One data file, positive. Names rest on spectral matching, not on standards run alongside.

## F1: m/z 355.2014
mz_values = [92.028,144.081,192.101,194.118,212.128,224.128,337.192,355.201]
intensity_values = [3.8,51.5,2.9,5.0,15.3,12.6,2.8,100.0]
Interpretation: Yohimbine, C21H26N2O3, [M+H]+, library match (level 2). SMILES COC(=O)C1C(O)CCC2CN3CCc4c([nH]c5ccccc45)C3CC21. Class: Yohimbine alkaloids. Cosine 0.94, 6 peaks.
Peak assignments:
355.201: precursor
337.192: C21H25N2O2+ (loss of H2O)
224.128: C12H18NO3+
212.128: C11H18NO3+
194.118: C11H16NO2+
192.101: C11H14NO2+
144.081: C10H10N+

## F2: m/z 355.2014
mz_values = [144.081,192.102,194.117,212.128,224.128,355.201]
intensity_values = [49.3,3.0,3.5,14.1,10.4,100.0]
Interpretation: Yohimbine, C21H26N2O3, [M+H]+, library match (level 2). SMILES COC(=O)C1C(O)CCC2CN3CCc4c([nH]c5ccccc45)C3CC21 Regioisomers cannot be ruled out by MS2. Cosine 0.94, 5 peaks.
Peak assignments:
355.201: precursor
224.128: C12H18NO3+
212.128: C11H18NO3+
194.117: C11H16NO2+
192.102: C11H14NO2+
144.081: C10H10N+

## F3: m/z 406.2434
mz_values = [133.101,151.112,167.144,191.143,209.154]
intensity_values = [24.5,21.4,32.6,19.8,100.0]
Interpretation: Ion C19H36NO8+, likely [M+NH4]+ of C19H32O8; structure open. Confidence 0.96.
Peak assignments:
209.154: C13H21O2+
191.143: C13H19O+
167.144: C11H19O+
151.112: C10H15O+
133.101: C10H13+

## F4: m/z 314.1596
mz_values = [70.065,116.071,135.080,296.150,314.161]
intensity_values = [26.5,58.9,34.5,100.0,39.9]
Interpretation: Ion C15H24NO6+, likely [M+H]+ of C15H23NO6; structure open. Class: Carboxylic acids and derivatives. Confidence 0.96.
Peak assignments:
314.161: precursor
296.150: C15H22NO5+ (loss of H2O)
135.080: C9H11O+
116.071: C5H10NO2+
70.065: C4H8N+

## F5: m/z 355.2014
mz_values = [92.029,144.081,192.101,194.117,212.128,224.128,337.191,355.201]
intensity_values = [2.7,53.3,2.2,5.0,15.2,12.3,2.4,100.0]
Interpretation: Putatively Yohimbine (C21H26N2O3, [M+H]+): COC(=O)C1C(O)CCC2CN3CCc4c([nH]c5ccccc45)C3CC21. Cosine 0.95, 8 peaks.
Peak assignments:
355.201: precursor
337.191: C21H25N2O2+ (loss of H2O)
224.128: C12H18NO3+
212.128: C11H18NO3+
194.117: C11H16NO2+
192.101: C11H14NO2+
144.081: C10H10N+

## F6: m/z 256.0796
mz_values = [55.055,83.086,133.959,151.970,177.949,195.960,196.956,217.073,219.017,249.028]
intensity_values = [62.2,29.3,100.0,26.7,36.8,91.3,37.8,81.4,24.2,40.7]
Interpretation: Not annotated.

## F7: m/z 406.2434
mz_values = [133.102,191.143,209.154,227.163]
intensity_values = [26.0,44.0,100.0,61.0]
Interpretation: Ion C19H36NO8+, likely [M+NH4]+ of C19H32O8; structure open. Confidence 0.99.
Peak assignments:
227.163: C13H23O3+
209.154: C13H21O2+
191.143: C13H19O+
133.102: C10H13+

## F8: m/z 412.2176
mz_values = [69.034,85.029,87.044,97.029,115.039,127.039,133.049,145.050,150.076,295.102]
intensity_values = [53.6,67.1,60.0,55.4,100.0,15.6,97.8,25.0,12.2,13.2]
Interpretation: The ion is C17H34NO10+. Class: Fatty Acyls. Confidence 1.00.
Peak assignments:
295.102: C11H19O9+
150.076: C5H12NO4+
145.050: C6H9O4+
133.049: C5H9O4+
127.039: C6H7O3+
115.039: C5H7O3+
97.029: C5H5O2+
87.044: C4H7O2+
85.029: C4H5O2+
69.034: C4H5O+
